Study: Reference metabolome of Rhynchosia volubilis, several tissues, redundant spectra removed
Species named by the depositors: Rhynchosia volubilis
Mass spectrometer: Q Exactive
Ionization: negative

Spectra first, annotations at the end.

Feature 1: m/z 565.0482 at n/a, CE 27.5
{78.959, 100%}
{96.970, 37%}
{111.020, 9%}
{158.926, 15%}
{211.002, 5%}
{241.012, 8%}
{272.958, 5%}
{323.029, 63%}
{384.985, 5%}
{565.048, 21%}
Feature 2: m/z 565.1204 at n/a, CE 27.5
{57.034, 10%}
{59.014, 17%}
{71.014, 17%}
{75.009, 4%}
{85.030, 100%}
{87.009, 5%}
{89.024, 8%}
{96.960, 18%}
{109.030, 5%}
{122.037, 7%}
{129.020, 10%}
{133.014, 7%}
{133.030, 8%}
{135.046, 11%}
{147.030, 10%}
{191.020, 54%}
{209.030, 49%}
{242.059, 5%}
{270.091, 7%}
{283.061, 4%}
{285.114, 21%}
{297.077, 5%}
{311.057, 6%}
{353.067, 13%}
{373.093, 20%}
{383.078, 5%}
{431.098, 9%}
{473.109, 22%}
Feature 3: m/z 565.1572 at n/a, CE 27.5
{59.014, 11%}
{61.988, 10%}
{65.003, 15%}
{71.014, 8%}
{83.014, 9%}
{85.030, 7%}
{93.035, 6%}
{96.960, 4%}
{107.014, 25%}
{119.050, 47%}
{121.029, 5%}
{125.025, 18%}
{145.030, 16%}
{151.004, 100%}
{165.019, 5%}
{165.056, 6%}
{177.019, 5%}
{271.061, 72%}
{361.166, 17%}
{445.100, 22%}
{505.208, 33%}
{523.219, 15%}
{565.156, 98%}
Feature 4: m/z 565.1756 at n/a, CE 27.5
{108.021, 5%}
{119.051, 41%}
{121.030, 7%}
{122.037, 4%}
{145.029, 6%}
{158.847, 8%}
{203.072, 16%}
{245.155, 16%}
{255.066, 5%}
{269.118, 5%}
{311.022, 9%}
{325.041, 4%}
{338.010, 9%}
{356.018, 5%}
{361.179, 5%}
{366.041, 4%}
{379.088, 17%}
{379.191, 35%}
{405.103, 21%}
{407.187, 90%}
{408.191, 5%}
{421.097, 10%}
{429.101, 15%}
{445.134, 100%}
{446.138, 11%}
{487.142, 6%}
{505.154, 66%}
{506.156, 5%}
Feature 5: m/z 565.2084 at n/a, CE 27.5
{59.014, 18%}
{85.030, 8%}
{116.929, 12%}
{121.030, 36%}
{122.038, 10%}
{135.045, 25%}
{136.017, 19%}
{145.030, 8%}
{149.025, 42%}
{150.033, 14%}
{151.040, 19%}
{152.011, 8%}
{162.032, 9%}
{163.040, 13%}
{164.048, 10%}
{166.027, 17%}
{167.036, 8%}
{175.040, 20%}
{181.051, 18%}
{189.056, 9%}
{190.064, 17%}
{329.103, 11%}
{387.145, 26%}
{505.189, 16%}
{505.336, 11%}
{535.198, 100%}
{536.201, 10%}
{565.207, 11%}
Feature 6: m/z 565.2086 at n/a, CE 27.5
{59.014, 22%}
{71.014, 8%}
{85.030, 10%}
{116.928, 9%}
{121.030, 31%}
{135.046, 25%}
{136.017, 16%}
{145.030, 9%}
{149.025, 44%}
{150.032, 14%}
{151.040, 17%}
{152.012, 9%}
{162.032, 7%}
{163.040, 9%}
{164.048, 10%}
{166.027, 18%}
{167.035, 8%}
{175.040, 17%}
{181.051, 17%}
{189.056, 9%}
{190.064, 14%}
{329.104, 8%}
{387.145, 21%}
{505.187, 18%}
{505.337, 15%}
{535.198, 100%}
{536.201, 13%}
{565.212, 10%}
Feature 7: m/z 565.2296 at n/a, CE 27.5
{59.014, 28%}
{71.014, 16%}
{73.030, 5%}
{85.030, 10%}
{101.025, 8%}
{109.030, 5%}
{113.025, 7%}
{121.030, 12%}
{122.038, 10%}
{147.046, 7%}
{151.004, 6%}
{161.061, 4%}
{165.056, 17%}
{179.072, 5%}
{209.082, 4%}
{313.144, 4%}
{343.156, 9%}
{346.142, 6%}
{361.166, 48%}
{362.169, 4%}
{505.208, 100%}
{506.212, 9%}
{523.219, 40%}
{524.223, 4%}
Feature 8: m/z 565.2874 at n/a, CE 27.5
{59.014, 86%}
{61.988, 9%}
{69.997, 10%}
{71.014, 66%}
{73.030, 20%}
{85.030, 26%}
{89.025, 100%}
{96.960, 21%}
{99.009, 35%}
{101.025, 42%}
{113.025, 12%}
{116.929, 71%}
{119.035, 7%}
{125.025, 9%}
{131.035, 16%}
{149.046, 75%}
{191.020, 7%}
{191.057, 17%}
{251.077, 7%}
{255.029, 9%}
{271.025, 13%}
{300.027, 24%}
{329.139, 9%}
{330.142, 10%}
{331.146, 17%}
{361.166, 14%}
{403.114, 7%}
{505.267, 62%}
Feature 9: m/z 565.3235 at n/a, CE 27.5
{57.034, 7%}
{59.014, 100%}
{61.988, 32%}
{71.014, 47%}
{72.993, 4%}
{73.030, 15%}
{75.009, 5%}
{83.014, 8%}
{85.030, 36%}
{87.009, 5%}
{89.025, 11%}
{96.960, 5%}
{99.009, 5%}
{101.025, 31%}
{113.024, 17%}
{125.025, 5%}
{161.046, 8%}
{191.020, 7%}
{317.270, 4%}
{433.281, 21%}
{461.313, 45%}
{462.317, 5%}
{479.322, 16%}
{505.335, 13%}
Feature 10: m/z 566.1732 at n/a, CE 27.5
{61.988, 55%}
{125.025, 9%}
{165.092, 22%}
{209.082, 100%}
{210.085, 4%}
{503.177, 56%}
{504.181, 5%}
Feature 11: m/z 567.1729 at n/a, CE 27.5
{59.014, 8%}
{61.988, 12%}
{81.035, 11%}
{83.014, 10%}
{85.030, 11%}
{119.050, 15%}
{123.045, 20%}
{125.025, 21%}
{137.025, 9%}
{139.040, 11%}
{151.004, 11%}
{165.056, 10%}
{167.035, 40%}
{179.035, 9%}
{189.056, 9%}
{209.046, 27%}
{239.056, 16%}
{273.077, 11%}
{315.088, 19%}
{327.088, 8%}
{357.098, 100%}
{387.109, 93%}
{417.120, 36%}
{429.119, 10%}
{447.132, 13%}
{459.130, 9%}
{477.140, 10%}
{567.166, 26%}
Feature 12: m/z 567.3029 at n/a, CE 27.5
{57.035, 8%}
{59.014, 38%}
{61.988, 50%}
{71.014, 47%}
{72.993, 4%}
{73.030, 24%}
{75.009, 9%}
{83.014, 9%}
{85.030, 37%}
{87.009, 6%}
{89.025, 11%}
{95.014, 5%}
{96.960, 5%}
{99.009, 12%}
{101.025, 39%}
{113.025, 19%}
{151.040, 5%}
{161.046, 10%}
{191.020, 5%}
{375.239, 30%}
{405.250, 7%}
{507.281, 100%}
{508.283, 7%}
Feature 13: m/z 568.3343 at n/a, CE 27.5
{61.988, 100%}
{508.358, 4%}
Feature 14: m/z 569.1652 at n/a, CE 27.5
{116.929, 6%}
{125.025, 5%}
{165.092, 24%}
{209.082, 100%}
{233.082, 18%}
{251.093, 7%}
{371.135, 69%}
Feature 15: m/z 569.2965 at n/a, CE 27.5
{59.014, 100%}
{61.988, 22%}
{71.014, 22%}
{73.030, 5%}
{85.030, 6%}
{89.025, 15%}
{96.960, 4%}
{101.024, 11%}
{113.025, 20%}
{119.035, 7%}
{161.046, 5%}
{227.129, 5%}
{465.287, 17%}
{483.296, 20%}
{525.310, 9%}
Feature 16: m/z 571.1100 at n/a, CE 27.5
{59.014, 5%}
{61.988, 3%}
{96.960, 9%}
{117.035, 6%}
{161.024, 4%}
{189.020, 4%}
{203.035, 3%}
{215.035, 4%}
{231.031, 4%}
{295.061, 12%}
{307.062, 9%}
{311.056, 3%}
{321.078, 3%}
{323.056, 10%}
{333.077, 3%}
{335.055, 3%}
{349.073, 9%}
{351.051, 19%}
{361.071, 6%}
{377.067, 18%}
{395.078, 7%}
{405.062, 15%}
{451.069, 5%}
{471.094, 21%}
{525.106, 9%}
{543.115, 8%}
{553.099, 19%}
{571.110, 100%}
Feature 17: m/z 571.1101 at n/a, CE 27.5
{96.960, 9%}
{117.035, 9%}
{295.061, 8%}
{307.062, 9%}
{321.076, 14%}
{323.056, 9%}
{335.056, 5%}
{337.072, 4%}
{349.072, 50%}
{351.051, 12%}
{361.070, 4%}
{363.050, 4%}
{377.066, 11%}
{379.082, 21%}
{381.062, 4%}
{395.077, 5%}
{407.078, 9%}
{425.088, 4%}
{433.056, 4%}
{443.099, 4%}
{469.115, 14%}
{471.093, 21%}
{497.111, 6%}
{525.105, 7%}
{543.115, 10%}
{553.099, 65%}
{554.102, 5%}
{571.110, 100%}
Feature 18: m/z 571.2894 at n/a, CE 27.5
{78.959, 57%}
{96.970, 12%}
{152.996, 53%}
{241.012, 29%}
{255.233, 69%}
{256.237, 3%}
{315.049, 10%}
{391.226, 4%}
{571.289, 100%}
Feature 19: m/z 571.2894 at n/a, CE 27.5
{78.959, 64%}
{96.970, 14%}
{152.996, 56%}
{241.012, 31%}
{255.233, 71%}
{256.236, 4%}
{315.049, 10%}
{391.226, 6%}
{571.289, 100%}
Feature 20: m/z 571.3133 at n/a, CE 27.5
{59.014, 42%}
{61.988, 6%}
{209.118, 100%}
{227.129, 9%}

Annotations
1 (565.0482): C15H24N2O17P2, seen as [M-H]-. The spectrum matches Uridine diphosphate glucose, O=c1ccn(C2OC(COP(=O)(O)OP(=O)(O)OC3OC(CO)C(O)C(O)C3O)C(O)C2O)c(=O)[nH]1 (MSI level 2). No standard was run, so an isomer is possible.
Peak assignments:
- 565.048: C15H23N2O17P2- (precursor)
- 384.985: C9H11N2O11P2-
- 323.029: C9H12N2O9P-
- 272.958: C5H7O9P2-
- 241.012: C6H10O8P-
- 211.002: C5H8O7P-
- 111.020: C4H3N2O2-
- 96.970: H2O4P-
- 78.959: O3P-
2 (565.1204): Tentative composition C25H25O15-.
Peak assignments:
- 473.109: C23H21O11-
- 431.098: C21H19O10-
- 383.078: C20H15O8-
- 373.093: C19H17O8-
- 353.067: C19H13O7-
- 311.057: C17H11O6-
- 297.077: C17H13O5-
- 285.114: C17H17O4-
- 283.061: C16H11O5-
- 209.030: C6H9O8-
- 191.020: C6H7O7-
- 147.030: C5H7O5-
- 135.046: C8H7O2-
- 133.030: C8H5O2-
- 133.014: C4H5O5-
- 129.020: C5H5O4-
- 109.030: C6H5O2-
- 89.024: C3H5O3-
- 87.009: C3H3O3-
- 85.030: C4H5O2-
- 75.009: C2H3O3-
- 71.014: C3H3O2-
- 59.014: C2H3O2-
- 57.034: C3H5O-
3 (565.1572): C26H29O14- fits the precursor and fragments; [M-H]- of C26H30O14. Structure not assigned.
Peak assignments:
- 565.156: C26H29O14- (precursor)
- 445.100: C18H21O13-
- 361.166: C20H25O6-
- 271.061: C15H11O5-
- 177.019: C9H5O4-
- 165.056: C9H9O3-
- 165.019: C8H5O4-
- 145.030: C9H5O2-
- 125.025: C6H5O3-
- 121.029: C7H5O2-
- 119.050: C8H7O-
- 93.035: C6H5O-
- 85.030: C4H5O2-
- 83.014: C4H3O2-
- 71.014: C3H3O2-
- 65.003: C4HO-
- 59.014: C2H3O2-
4 (565.1756): Unassigned.
5 (565.2084): Composition C31H33O10-; not identified further.
Peak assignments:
- 565.207: C31H33O10- (precursor)
- 535.198: C30H31O9-
- 505.189: C29H29O8-
- 387.145: C21H23O7-
- 329.103: C18H17O6-
- 190.064: C11H10O3-•
- 189.056: C11H9O3-
- 181.051: C9H9O4-
- 175.040: C10H7O3-
- 167.036: C8H7O4-
- 166.027: C8H6O4-•
- 163.040: C9H7O3-
- 151.040: C8H7O3-
- 150.033: C8H6O3-•
- 149.025: C8H5O3-
- 145.030: C9H5O2-
- 136.017: C7H4O3-•
- 135.045: C8H7O2-
- 121.030: C7H5O2-
- 85.030: C4H5O2-
- 59.014: C2H3O2-
6 (565.2086): Composition C31H33O10-; not identified further.
Peak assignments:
- 565.212: C31H33O10- (precursor)
- 535.198: C30H31O9-
- 505.187: C29H29O8-
- 387.145: C21H23O7-
- 329.104: C18H17O6-
- 190.064: C11H10O3-•
- 189.056: C11H9O3-
- 181.051: C9H9O4-
- 175.040: C10H7O3-
- 167.035: C8H7O4-
- 166.027: C8H6O4-•
- 164.048: C9H8O3-•
- 163.040: C9H7O3-
- 151.040: C8H7O3-
- 150.032: C8H6O3-•
- 149.025: C8H5O3-
- 145.030: C9H5O2-
- 136.017: C7H4O3-•
- 135.046: C8H7O2-
- 121.030: C7H5O2-
- 85.030: C4H5O2-
- 71.014: C3H3O2-
- 59.014: C2H3O2-
7 (565.2296): Composition C28H37O12-; not identified further.
Peak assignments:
- 523.219: C26H35O11-
- 505.208: C26H33O10-
- 361.166: C20H25O6-
- 343.156: C20H23O5-
- 313.144: C19H21O4-
- 209.082: C11H13O4-
- 179.072: C10H11O3-
- 165.056: C9H9O3-
- 161.061: C10H9O2-
- 147.046: C9H7O2-
- 122.038: C7H6O2-•
- 121.030: C7H5O2-
- 113.025: C5H5O3-
- 109.030: C6H5O2-
- 101.025: C4H5O3-
- 85.030: C4H5O2-
- 73.030: C3H5O2-
- 71.014: C3H3O2-
- 59.014: C2H3O2-
8 (565.2874): Composition C26H45O13-; not identified further.
Peak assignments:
- 505.267: C24H41O11-
- 251.077: C9H15O8-
- 191.057: C7H11O6-
- 191.020: C6H7O7-
- 149.046: C5H9O5-
- 131.035: C5H7O4-
- 125.025: C6H5O3-
- 119.035: C4H7O4-
- 113.025: C5H5O3-
- 101.025: C4H5O3-
- 99.009: C4H3O3-
- 89.025: C3H5O3-
- 85.030: C4H5O2-
- 73.030: C3H5O2-
- 71.014: C3H3O2-
- 59.014: C2H3O2-
9 (565.3235): Composition C27H49O12-; not identified further.
Peak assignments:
- 461.313: C24H45O8-
- 433.281: C22H41O8-
- 317.270: C18H37O4-
- 191.020: C6H7O7-
- 161.046: C6H9O5-
- 125.025: C6H5O3-
- 113.024: C5H5O3-
- 101.025: C4H5O3-
- 99.009: C4H3O3-
- 89.025: C3H5O3-
- 87.009: C3H3O3-
- 85.030: C4H5O2-
- 83.014: C4H3O2-
- 75.009: C2H3O3-
- 73.030: C3H5O2-
- 72.993: C2HO3-
- 71.014: C3H3O2-
- 59.014: C2H3O2-
- 57.034: C3H5O-
10 (566.1732): Precursor ion composition C22H32NO16-; no structure assigned.
Peak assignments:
- 209.082: C11H13O4-
- 165.092: C10H13O2-
- 125.025: C6H5O3-
11 (567.1729): Composition C26H31O14-; not identified further.
Peak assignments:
- 477.140: C23H25O11-
- 459.130: C23H23O10-
- 429.119: C22H21O9-
- 417.120: C21H21O9-
- 387.109: C20H19O8-
- 357.098: C19H17O7-
- 327.088: C18H15O6-
- 315.088: C17H15O6-
- 273.077: C15H13O5-
- 239.056: C11H11O6-
- 209.046: C10H9O5-
- 189.056: C11H9O3-
- 179.035: C9H7O4-
- 167.035: C8H7O4-
- 165.056: C9H9O3-
- 139.040: C7H7O3-
- 137.025: C7H5O3-
- 125.025: C6H5O3-
- 123.045: C7H7O2-
- 119.050: C8H7O-
- 85.030: C4H5O2-
- 83.014: C4H3O2-
- 81.035: C5H5O-
- 59.014: C2H3O2-
12 (567.3029): Composition C26H47O13-; not identified further.
Peak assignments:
- 507.281: C24H43O11-
- 405.250: C20H37O8-
- 375.239: C19H35O7-
- 191.020: C6H7O7-
- 161.046: C6H9O5-
- 151.040: C8H7O3-
- 113.025: C5H5O3-
- 101.025: C4H5O3-
- 99.009: C4H3O3-
- 95.014: C5H3O2-
- 89.025: C3H5O3-
- 87.009: C3H3O3-
- 85.030: C4H5O2-
- 83.014: C4H3O2-
- 75.009: C2H3O3-
- 73.030: C3H5O2-
- 72.993: C2HO3-
- 71.014: C3H3O2-
- 59.014: C2H3O2-
- 57.035: C3H5O-
13 (568.3343): Level 4: C26H50NO12-.
14 (569.1652): No confident match or formula.
15 (569.2965): Level 3: C29H46O11 | [M-H]- | C=C1C(OC2OC(CO)C(O)C(O)C2O)CC2C(C)(C)C(O)CCC2(C)C1CCC(C)=CCOC(=O)CC(=O)O or isomer.
Peak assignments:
- 483.296: C26H43O8-
- 465.287: C26H41O7-
- 161.046: C6H9O5-
- 119.035: C4H7O4-
- 113.025: C5H5O3-
- 101.024: C4H5O3-
- 89.025: C3H5O3-
- 85.030: C4H5O2-
- 73.030: C3H5O2-
- 71.014: C3H3O2-
- 59.014: C2H3O2-
16 (571.1100): Composition C27H23O14-; not identified further.
Peak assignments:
- 571.110: C27H23O14- (precursor)
- 553.099: C27H21O13-
- 543.115: C26H23O13-
- 525.106: C26H21O12-
- 471.094: C23H19O11-
- 451.069: C23H15O10-
- 405.062: C22H13O8-
- 395.078: C21H15O8-
- 377.067: C21H13O7-
- 351.051: C19H11O7-
- 349.073: C20H13O6-
- 333.077: C20H13O5-
- 323.056: C18H11O6-
- 321.078: C19H13O5-
- 311.056: C17H11O6-
- 307.062: C18H11O5-
- 295.061: C17H11O5-
- 231.031: C12H7O5-
- 215.035: C12H7O4-
- 203.035: C11H7O4-
- 161.024: C9H5O3-
- 117.035: C8H5O-
- 59.014: C2H3O2-
17 (571.1101): Composition C27H23O14-; not identified further.
Peak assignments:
- 571.110: C27H23O14- (precursor)
- 553.099: C27H21O13-
- 543.115: C26H23O13-
- 525.105: C26H21O12-
- 497.111: C25H21O11-
- 471.093: C23H19O11-
- 469.115: C24H21O10-
- 443.099: C22H19O10-
- 425.088: C22H17O9-
- 407.078: C22H15O8-
- 395.077: C21H15O8-
- 381.062: C20H13O8-
- 379.082: C21H15O7-
- 377.066: C21H13O7-
- 351.051: C19H11O7-
- 349.072: C20H13O6-
- 337.072: C19H13O6-
- 335.056: C19H11O6-
- 323.056: C18H11O6-
- 321.076: C19H13O5-
- 307.062: C18H11O5-
- 295.061: C17H11O5-
- 117.035: C8H5O-
18 (571.2894): Lipid: LPI 16:0 (C25H49O12P, [M-H]-).
Peak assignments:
- 571.289: C25H48O12P- (precursor)
- 391.226: C19H36O6P-
- 315.049: C9H16O10P-
- 255.233: C16H31O2-
- 241.012: C6H10O8P-
- 152.996: C3H6O5P-
- 96.970: H2O4P-
- 78.959: O3P-
19 (571.2894): Lipid: LPI 16:0 (C25H49O12P, [M-H]-).
Peak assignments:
- 571.289: C25H48O12P- (precursor)
- 391.226: C19H36O6P-
- 315.049: C9H16O10P-
- 255.233: C16H31O2-
- 241.012: C6H10O8P-
- 152.996: C3H6O5P-
- 96.970: H2O4P-
- 78.959: O3P-
20 (571.3133): Composition C29H47O11-; not identified further.
Peak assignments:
- 227.129: C12H19O4-
- 209.118: C12H17O3-
- 59.014: C2H3O2-
